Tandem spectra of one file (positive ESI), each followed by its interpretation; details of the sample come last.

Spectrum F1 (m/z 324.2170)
307.1902 | 2,
289.1796 | 17 = C18H25O3+,
271.1688 | 2,
233.1172 | 5,
231.1379 | 5 = C15H19O2+,
203.1429 | 3,
175.0752 | 2,
155.1064 | 4,
151.0753 | 100 = C9H11O2+,
137.0961 | 5 = C9H13O+,
127.1117 | 3,
109.1011 | 84 = C8H13+,
109.0647 | 44 = C7H9O+,
95.0491 | 4
-> Composition C18H30NO4+; not identified further. (p = 1.00). tR 7.8 min.

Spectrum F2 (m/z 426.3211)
426.3220 | 100 = precursor,
408.3117 | 9 = C24H42NO4+,
385.1550 | 5,
366.3002 | 8 = C22H40NO3+,
348.2892 | 8 = C22H38NO2+,
170.1175 | 8 = C9H16NO2+,
137.0960 | 13 = C9H13O+,
109.1011 | 13 = C8H13+,
107.0857 | 7 = C8H11+,
101.0597 | 53 = C5H9O2+,
95.0855 | 6 = C7H11+,
93.0701 | 5 = C7H9+,
88.0392 | 7 = C3H6NO2+,
81.0699 | 6 = C6H9+
-> Composition C24H44NO5+; not identified further. (p = 1.00). tR 7.9 min.

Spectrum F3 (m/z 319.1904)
319.1895 | 100 = precursor,
301.1797 | 74 = C19H25O3+,
301.1435 | 30,
283.1691 | 46 = C19H23O2+,
273.1848 | 44 = C18H25O2+,
255.1741 | 29 = C18H23O+,
223.1484 | 26 = C17H19+,
171.1165 | 30 = C13H15+,
157.1008 | 28 = C12H13+,
145.1011 | 28 = C11H13+,
133.1008 | 24 = C10H13+,
121.1011 | 27 = C9H13+,
109.1011 | 26 = C8H13+,
107.0853 | 28 = C8H11+
-> Composition C19H27O4+; not identified further. (p = 1.00). tR 7.9 min.

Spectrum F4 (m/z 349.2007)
349.1990 | 100 = precursor,
331.1898 | 53 = C20H27O4+,
331.1530 | 14,
313.1795 | 41 = C20H25O3+,
303.1948 | 21 = C19H27O3+,
295.1700 | 15 = C20H23O2+,
285.1847 | 36 = C19H25O2+,
159.1168 | 15 = C12H15+,
157.1014 | 14 = C12H13+,
133.1010 | 17 = C10H13+,
119.0854 | 19 = C9H11+,
109.1012 | 20 = C8H13+,
107.0855 | 23 = C8H11+,
95.0854 | 17 = C7H11+
-> Ion C20H29O5+, likely [M+H]+ of C20H28O5; structure open. (p = 0.88). tR 7.9 min.

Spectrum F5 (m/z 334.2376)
334.2393 | 38 = precursor,
317.1750 | 4,
316.2270 | 100 = C20H30NO2+,
316.1950 | 5,
299.1655 | 4,
293.1744 | 5,
275.1656 | 4,
260.1644 | 70 = C16H22NO2+,
248.1650 | 4 = C15H22NO2+,
232.1696 | 14 = C15H22NO+,
218.1172 | 5 = C13H16NO2+,
139.0753 | 6 = C8H11O2+,
109.1016 | 3,
107.0855 | 3
-> Composition C20H32NO3+; not identified further. (p = 1.00). tR 7.9 min.

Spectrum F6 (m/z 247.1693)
247.1688 | 100 = precursor,
229.1587 | 88 = C16H21O+,
205.1587 | 62 = C14H21O+,
187.1480 | 74 = C14H19+,
159.1170 | 31 = C12H15+,
149.1322 | 27 = C11H17+,
147.1165 | 25 = C11H15+,
145.1010 | 49 = C11H13+,
121.0648 | 38 = C8H9O+,
109.0648 | 77 = C7H9O+,
105.0699 | 37 = C8H9+,
95.0855 | 27 = C7H11+,
93.0699 | 32 = C7H9+,
81.0700 | 34 = C6H9+
-> Composition C16H23O2+; not identified further. (p = 1.00). tR 8.0 min.

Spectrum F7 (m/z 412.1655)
412.1653 | 100 = precursor,
394.1559 | 3,
377.1966 | 1,
371.1830 | 3,
288.1128 | 9 = C18H14N3O+,
278.1286 | 72 = C17H16N3O+ from *Nc1ncc(-c2ccc(O)cc2)nc1Cc1ccccc1,
261.1022 | 7 = C17H13N2O+ from *c1ncc(-c2ccc(O)cc2)nc1Cc1ccccc1,
200.0816 | 12 = C11H10N3O+,
149.1319 | 1,
107.0491 | 34 = C7H7O+ hydroxybenzyl,
95.0853 | 1,
95.0491 | 1,
91.0542 | 3 = C7H7+ benzyl/tropylium,
81.0700 | 1
-> Coelenteramide, C25H21N3O3, [M+H]+, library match (level 2). SMILES O=C(Cc1ccc(O)cc1)Nc1ncc(-c2ccc(O)cc2)nc1Cc1ccccc1 Isomers are not excluded. (Benzene and substituted derivatives). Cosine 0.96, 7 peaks. tR 8.0 min.

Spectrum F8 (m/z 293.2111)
293.2108 | 100 = precursor,
275.2000 | 12 = C18H27O2+,
145.1010 | 12 = C11H13+,
137.0961 | 15 = C9H13O+,
135.0803 | 45 = C9H11O+,
133.1010 | 14 = C10H13+,
123.0804 | 11 = C8H11O+,
121.1011 | 11 = C9H13+,
119.0855 | 24 = C9H11+,
113.0960 | 13 = C7H13O+,
107.0854 | 12 = C8H11+,
105.0697 | 10 = C8H9+,
95.0855 | 89 = C7H11+,
93.0698 | 11 = C7H9+
-> Composition C18H29O3+; not identified further. (p = 1.00). tR 8.0 min.

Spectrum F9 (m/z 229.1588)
229.1593 | 57 = precursor,
211.0746 | 11,
173.0961 | 13 = C12H13O+,
159.1166 | 19 = C12H15+,
147.0800 | 22 = C10H11O+,
145.1011 | 38 = C11H13+,
133.0647 | 20 = C9H9O+,
121.1010 | 11 = C9H13+,
121.0647 | 100 = C8H9O+,
119.0853 | 10 = C9H11+,
109.1012 | 17 = C8H13+,
109.0648 | 17 = C7H9O+,
95.0854 | 31 = C7H11+,
81.0701 | 17 = C6H9+
-> Composition C16H21O+; not identified further. (p = 0.99). tR 8.0 min.

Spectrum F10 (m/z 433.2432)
415.2336 | 55,
397.2235 | 26,
245.1381 | 36 = C12H21O5+,
227.1276 | 100 = C12H19O4+,
189.1120 | 54 = C9H17O4+,
171.1015 | 9 = C9H15O3+,
163.1118 | 10 = C11H15O+,
153.0907 | 6 = C9H13O2+,
135.0803 | 10 = C9H11O+,
125.0960 | 60 = C8H13O+,
107.0855 | 17 = C8H11+,
97.1012 | 39 = C7H13+,
93.0698 | 7 = C7H9+,
83.0856 | 8 = C6H11+
-> Best ion formula, uncertain: C21H37O9+. tR 8.0 min.

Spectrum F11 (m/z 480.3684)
462.3573 | 100 = C28H48NO4+,
444.3460 | 20 = C28H46NO3+,
388.3217 | 6 = C25H42NO2+,
370.3094 | 7 = C25H40NO+,
312.2168 | 36 = C17H30NO4+,
294.2058 | 7 = C17H28NO3+,
238.1801 | 20 = C14H24NO2+,
156.1018 | 10 = C8H14NO2+,
135.1165 | 6 = C10H15+,
121.1010 | 6 = C9H13+,
119.0855 | 6 = C9H11+,
109.1012 | 7 = C8H13+,
107.0856 | 6 = C8H11+,
95.0854 | 15 = C7H11+
-> Composition C28H50NO5+; not identified further. (p = 1.00). tR 8.1 min.

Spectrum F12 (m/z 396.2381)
396.2376 | 18 = precursor,
378.2271 | 11 = C21H32NO5+,
179.1428 | 38 = C12H19O+,
165.0909 | 34 = C10H13O2+,
143.0701 | 10 = C7H11O3+,
140.1068 | 10 = C8H14NO+,
139.1115 | 14 = C9H15O+,
123.0803 | 14 = C8H11O+,
121.1010 | 11 = C9H13+,
115.0752 | 12 = C6H11O2+,
107.0854 | 11 = C8H11+,
95.0854 | 16 = C7H11+,
95.0490 | 13 = C6H7O+,
83.0492 | 100 = C5H7O+
-> Composition C21H34NO6+; not identified further. (p = 1.00). tR 8.1 min.

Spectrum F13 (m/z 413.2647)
396.2378 | 86 = C21H34NO6+,
378.2274 | 50 = C21H32NO5+,
360.2168 | 19 = C21H30NO4+,
179.1429 | 48 = C12H19O+,
165.0909 | 38 = C10H13O2+,
163.1117 | 12 = C11H15O+,
143.0702 | 11 = C7H11O3+,
139.1116 | 19 = C9H15O+,
123.0804 | 13 = C8H11O+,
121.1011 | 13 = C9H13+,
115.0753 | 10 = C6H11O2+,
107.0854 | 12 = C8H11+,
95.0855 | 14 = C7H11+,
83.0492 | 100 = C5H7O+
-> Composition C21H37N2O6+; not identified further. (p = 0.97). tR 8.1 min.

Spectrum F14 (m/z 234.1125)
234.1124 | 82 = precursor,
173.0960 | 100 = C12H13O+,
161.0961 | 36 = C11H13O+,
155.0853 | 11 = C12H11+,
147.0804 | 24 = C10H11O+,
145.1011 | 18 = C11H13+,
145.0648 | 11 = C10H9O+,
135.0803 | 66 = C9H11O+,
133.0646 | 5,
131.0489 | 5 = C9H7O+,
117.0696 | 6 = C9H9+,
107.0490 | 9 = C7H7O+,
105.0697 | 5 = C8H9+,
100.0393 | 18 = C4H6NO2+
-> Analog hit: Metaxalone | Cc1cc(C)cc(OCC2CNC(=O)O2)c1 | [M+H]+ | delta +12.0000 | +C. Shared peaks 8, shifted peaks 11. Ion C13H16NO3+, neutral C13H15NO3. Treat the relationship as a lead only. tR 8.1 min.

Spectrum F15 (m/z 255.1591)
237.1485 | 100 = C14H21O3+,
219.1380 | 8 = C14H19O2+,
209.1536 | 13 = C13H21O2+,
195.1378 | 16 = C12H19O2+,
193.1586 | 4 = C13H21O+,
191.1430 | 9 = C13H19O+,
181.0858 | 13 = C10H13O3+,
163.1479 | 3,
149.0959 | 2 = C10H13O+,
135.0803 | 7 = C9H11O+,
121.1011 | 2,
111.0804 | 3,
107.0855 | 2 = C8H11+,
95.0855 | 2 = C7H11+
-> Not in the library, but it fragments like Loliolide (CC1(C)CC(O)CC2(C)OC(=O)C=C12) offset by +58.0419 = +C3H6O. 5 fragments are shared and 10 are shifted. Likely C14H22O4, observed as [M+H]+. The link is tentative. tR 8.1 min.

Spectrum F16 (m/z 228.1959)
228.1959 | 18 = precursor,
193.1586 | 35 = C13H21O+,
175.1481 | 81 = C13H19+,
163.9402 | 17,
151.1480 | 12 = C11H19+,
147.1167 | 14 = C11H15+,
133.1011 | 23 = C10H13+,
119.0855 | 18 = C9H11+,
109.1012 | 72 = C8H13+,
97.1012 | 29 = C7H13+,
95.0855 | 100 = C7H11+,
93.0699 | 13 = C7H9+,
83.0856 | 40 = C6H11+,
81.0700 | 43 = C6H9+
-> Composition C13H26NO2+; not identified further. Likely class: Fatty Acyls. (p = 1.00). tR 8.2 min.

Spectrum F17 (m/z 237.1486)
237.1484 | 100 = precursor,
219.1379 | 16 = C14H19O2+,
209.1533 | 9 = C13H21O2+,
195.1377 | 20 = C12H19O2+,
193.1589 | 5,
191.1430 | 15 = C13H19O+,
181.0858 | 62 = C10H13O3+,
177.1274 | 18 = C12H17O+,
172.9779 | 5,
159.1169 | 5 = C12H15+,
135.0803 | 34 = C9H11O+,
121.1010 | 5 = C9H13+,
119.0854 | 5 = C9H11+,
95.0855 | 6 = C7H11+
-> Level 3: related to the [M+H]+ ion of Terrecyclic Acid, C=C1C(=O)CC2C3CCC(C(=O)O)C12CC3(C)C, with -C (-12.0000 Da). 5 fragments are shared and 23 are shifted. Likely C14H20O3, observed as [M+H]+. The formula is firmer than the structure. Possibly an in-source product of F15. tR 8.2 min.

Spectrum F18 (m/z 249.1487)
249.1478 | 100 = precursor,
231.1380 | 38 = C15H19O2+,
207.1382 | 14 = C13H19O2+,
203.1433 | 32 = C14H19O+,
189.1272 | 23 = C13H17O+,
185.1324 | 19 = C14H17+,
175.1481 | 15 = C13H19+,
145.1010 | 15 = C11H13+,
143.9966 | 21,
133.1008 | 17 = C10H13+,
119.0855 | 26 = C9H11+,
107.0854 | 22 = C8H11+,
95.0491 | 100 = C6H7O+,
84.9599 | 29
-> Ion C15H21O3+, likely [M+H]+ of C15H20O3; structure open. (p = 0.77). tR 8.2 min.

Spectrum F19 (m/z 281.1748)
281.1743 | 100 = precursor,
263.1642 | 34 = C16H23O3+,
245.1538 | 15 = C16H21O2+,
235.1688 | 13 = C15H23O2+,
221.1533 | 11 = C14H21O2+,
217.1590 | 19 = C15H21O+,
189.0906 | 10,
181.1222 | 23 = C11H17O2+,
179.1432 | 10 = C12H19O+,
133.1010 | 10 = C10H13+,
121.1012 | 10 = C9H13+,
119.0854 | 10 = C9H11+,
107.0855 | 10 = C8H11+,
95.0854 | 13 = C7H11+
-> Composition C16H25O4+; not identified further. (p = 1.00). tR 8.3 min.

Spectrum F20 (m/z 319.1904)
319.1896 | 100 = precursor,
301.1798 | 80 = C19H25O3+,
283.1695 | 34 = C19H23O2+,
273.1847 | 38 = C18H25O2+,
255.1742 | 25 = C18H23O+,
203.1433 | 35 = C14H19O+,
201.1269 | 26 = C14H17O+,
185.1327 | 30 = C14H17+,
159.1171 | 26 = C12H15+,
145.1008 | 27 = C11H13+,
133.1011 | 23 = C10H13+,
119.0855 | 36 = C9H11+,
109.1012 | 22 = C8H13+,
95.0855 | 23 = C7H11+
-> Level 3: related to the [M+H]+ ion of parthenolide, C=C1C(=O)OC2C1CCC(C)=CCCC1(C)OC21, with +C4H6O (+70.0419 Da). (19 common, 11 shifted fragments) Likely C19H26O4, observed as [M+H]+. The scaffold is a hypothesis. tR 8.3 min.

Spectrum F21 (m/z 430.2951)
430.2963 | 100 = precursor,
121.1012 | 11 = C9H13+,
121.0648 | 12 = C8H9O+,
119.0856 | 9 = C9H11+,
112.0756 | 62 = C6H10NO+,
109.1010 | 10 = C8H13+,
109.0648 | 14 = C7H9O+,
107.0855 | 8 = C8H11+,
105.0699 | 7 = C8H9+,
96.0807 | 62 = C6H10N+,
95.0855 | 10 = C7H11+,
95.0491 | 14 = C6H7O+,
93.0697 | 11 = C7H9+,
81.0337 | 9 = C5H5O+
-> Composition C26H40NO4+; not identified further. (p = 1.00). tR 8.3 min.

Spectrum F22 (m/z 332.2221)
332.2224 | 100 = precursor,
314.2117 | 6 = C20H28NO2+,
291.1577 | 3,
290.2118 | 2,
286.1814 | 2,
248.1644 | 66 = C15H22NO2+,
231.1382 | 1,
230.1537 | 15 = C15H20NO+,
203.1433 | 1,
185.1321 | 1,
162.1275 | 1,
149.0596 | 6 = C9H9O2+,
114.0912 | 1,
85.0648 | 97 = C5H9O+
-> Composition C20H30NO3+; not identified further. (p = 1.00). tR 8.3 min.

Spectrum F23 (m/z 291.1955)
291.1950 | 100 = precursor,
273.1846 | 67 = C18H25O2+,
273.1482 | 38,
233.1531 | 35 = C15H21O2+,
231.1380 | 51 = C15H19O2+,
207.1379 | 36 = C13H19O2+,
189.1272 | 30 = C13H17O+,
187.1477 | 31 = C14H19+,
171.1162 | 32 = C13H15+,
151.0752 | 66 = C9H11O2+,
111.0801 | 28 = C7H11O+,
109.0284 | 63 = C6H5O2+,
107.0855 | 33 = C8H11+,
95.0854 | 39 = C7H11+
-> Composition C18H27O3+; not identified further. (p = 0.99). tR 8.3 min.

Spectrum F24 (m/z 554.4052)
554.4047 | 100 = precursor,
536.3939 | 20 = C31H54NO6+,
518.3834 | 15 = C31H52NO5+,
500.3727 | 6 = C31H50NO4+,
480.3687 | 5 = C28H50NO5+,
462.3572 | 7 = C28H48NO4+,
444.3468 | 8 = C28H46NO3+,
312.2166 | 12 = C17H30NO4+,
294.2064 | 5 = C17H28NO3+,
238.1800 | 8 = C14H24NO2+,
156.1019 | 11 = C8H14NO2+,
138.0911 | 3 = C8H12NO+,
110.0963 | 3 = C7H12N+,
95.0854 | 6 = C7H11+
-> Composition C31H56NO7+; not identified further. (p = 0.91). tR 8.4 min.

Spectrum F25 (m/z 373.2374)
373.2391 | 100 = precursor,
355.2271 | 85 = C23H31O3+,
355.1880 | 41,
337.2162 | 48 = C23H29O2+,
327.2329 | 20,
327.1954 | 20 = C21H27O3+,
313.2143 | 28,
309.1838 | 25 = C21H25O2+,
171.1166 | 22 = C13H15+,
119.0856 | 20 = C9H11+,
109.1012 | 22 = C8H13+,
109.0646 | 42 = C7H9O+,
97.0647 | 29 = C6H9O+,
95.0854 | 19 = C7H11+
-> Composition C23H33O4+; not identified further. (p = 1.00). tR 8.4 min.

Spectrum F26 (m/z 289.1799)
289.1794 | 100 = precursor,
271.1694 | 63 = C18H23O2+,
248.1338 | 17,
243.1745 | 20 = C17H23O+,
229.1594 | 20 = C16H21O+,
159.1171 | 18 = C12H15+,
145.1006 | 26 = C11H13+,
133.1011 | 16 = C10H13+,
121.1011 | 15 = C9H13+,
109.1013 | 20 = C8H13+,
109.0646 | 16 = C7H9O+,
107.0855 | 20 = C8H11+,
95.0853 | 22 = C7H11+,
81.0700 | 14 = C6H9+
-> Composition C18H25O3+; not identified further. (p = 0.99). tR 8.4 min.

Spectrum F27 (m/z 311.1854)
293.1752 | 29 = C17H25O4+,
275.2006 | 6,
265.1796 | 41 = C16H25O3+,
255.1224 | 15 = C13H19O5+,
247.1699 | 7 = C16H23O2+,
237.1120 | 78 = C13H17O4+,
219.1748 | 6 = C15H23O+,
209.1171 | 100 = C12H17O3+,
191.1071 | 7 = C12H15O2+,
181.1226 | 6 = C11H17O2+,
163.1117 | 10 = C11H15O+,
127.0754 | 6 = C7H11O2+,
121.1011 | 7 = C9H13+,
109.1013 | 6 = C8H13+
-> Composition C17H27O5+; not identified further. (p = 0.94). tR 8.5 min.

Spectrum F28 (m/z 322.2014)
322.2026 | 17 = precursor,
305.1746 | 70 = C18H25O4+,
287.1642 | 100 = C18H23O3+,
263.1637 | 32 = C16H23O3+,
245.1539 | 11 = C16H21O2+,
187.1119 | 15 = C13H15O+,
183.0655 | 12 = C9H11O4+,
167.1068 | 12 = C10H15O2+,
165.0546 | 55 = C9H9O3+,
125.0959 | 41 = C8H13O+,
119.0854 | 10 = C9H11+,
107.0855 | 42 = C8H11+,
95.0857 | 12 = C7H11+,
83.0856 | 16 = C6H11+
-> Composition C18H28NO4+; not identified further. (p = 1.00). tR 8.5 min.

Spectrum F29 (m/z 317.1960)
299.2030 | 19,
271.2002 | 20,
271.1747 | 20,
171.1377 | 41 = C10H19O2+,
153.1272 | 64 = C10H17O+,
147.0651 | 45 = C6H11O4+,
135.1166 | 53 = C10H15+,
129.0544 | 81 = C6H9O3+,
111.0440 | 100 = C6H7O2+,
109.1011 | 23 = C8H13+,
107.0855 | 32 = C8H11+,
101.0597 | 66 = C5H9O2+,
95.0854 | 23 = C7H11+,
81.0700 | 18 = C6H9+
-> Ion C16H29O6+, likely [M+H]+ of C16H28O6; structure open. (p = 0.95). tR 8.5 min.

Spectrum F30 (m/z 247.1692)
247.1693 | 100 = precursor,
229.1588 | 47 = C16H21O+,
211.1480 | 63 = C16H19+,
206.1306 | 19 = C13H18O2+•,
199.1480 | 36 = C15H19+,
187.1481 | 20 = C14H19+,
169.1010 | 26 = C13H13+,
159.1168 | 43 = C12H15+,
157.1012 | 40 = C12H13+,
155.0854 | 51,
131.0855 | 30 = C10H11+,
109.0648 | 22 = C7H9O+,
105.0698 | 32 = C8H9+,
81.0700 | 40 = C6H9+
-> Composition C16H23O2+; not identified further. (p = 0.99). tR 8.6 min.

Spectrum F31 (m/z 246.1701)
205.1226 | 2,
190.1074 | 7 = C8H16NO4+,
173.0809 | 100 = C8H13O4+,
155.0701 | 33,
137.0596 | 9,
127.0752 | 8 = C7H11O2+,
113.0596 | 5 = C6H9O2+,
111.0804 | 31 = C7H11O+,
109.0647 | 10 = C7H9O+,
99.0803 | 3,
93.0699 | 9 = C7H9+,
91.0544 | 2,
85.0649 | 4,
81.0701 | 4 = C6H9+
-> Ion C12H24NO4+, likely [M+NH4]+ of C12H20O4; structure open. (p = 0.99). tR 8.7 min.

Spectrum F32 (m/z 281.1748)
281.1743 | 100 = precursor,
263.1641 | 73 = C16H23O3+,
245.1533 | 6 = C16H21O2+,
235.1691 | 18 = C15H23O2+,
221.1532 | 5 = C14H21O2+,
217.1580 | 6 = C15H21O+,
193.0861 | 7 = C11H13O3+,
179.0703 | 5 = C10H11O3+,
165.0907 | 5 = C10H13O2+,
135.1165 | 4 = C10H15+,
119.0854 | 3 = C9H11+,
107.0854 | 4 = C8H11+,
99.0440 | 5 = C5H7O2+,
95.0855 | 4 = C7H11+
-> Ion C16H25O4+, likely [M+H]+ of C16H24O4; structure open. (p = 0.94). tR 8.7 min.
Candidates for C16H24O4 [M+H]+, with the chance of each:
- CC1CCCC=CC2CC(O)CC2C(O)C=CC(=O)O1, p=15%
- other, p=85%

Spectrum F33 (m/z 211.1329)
211.1324 | 23 = precursor,
201.1272 | 4,
193.1221 | 6 = C12H17O2+,
165.1273 | 14 = C11H17O+,
151.1117 | 100 = C10H15O+,
149.0597 | 3,
147.1171 | 4,
133.1010 | 7 = C10H13+,
123.1171 | 3,
123.0800 | 3,
109.1013 | 4,
107.0856 | 2,
95.0854 | 3,
81.0700 | 2
-> Ion C12H19O3+, likely [M+H]+ of C12H18O3; structure open. (p = 0.92). tR 8.7 min.
Candidates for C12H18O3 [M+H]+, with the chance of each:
- Jasmonic acid, CCC=CCC1C(=O)CCC1CC(=O)O, p=16%
- CCCc1oc(CCC(=O)O)c(C)c1C (in silico), p=9%
- other, p=75%

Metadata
Source given for the study: environmental samples
Mass spectrometer: Q Exactive
Preparation in this study: PPL solid-phase extraction of seawater DOM acidified to different pH; non-targeted LC-MS/MS on Q Exactive.
Treatment: sample pH 4 before extraction
Extract: PPL solid-phase extraction at pH 4
Setting: coastal pier, seawater
Material: seawater dissolved organic matter
Dataset: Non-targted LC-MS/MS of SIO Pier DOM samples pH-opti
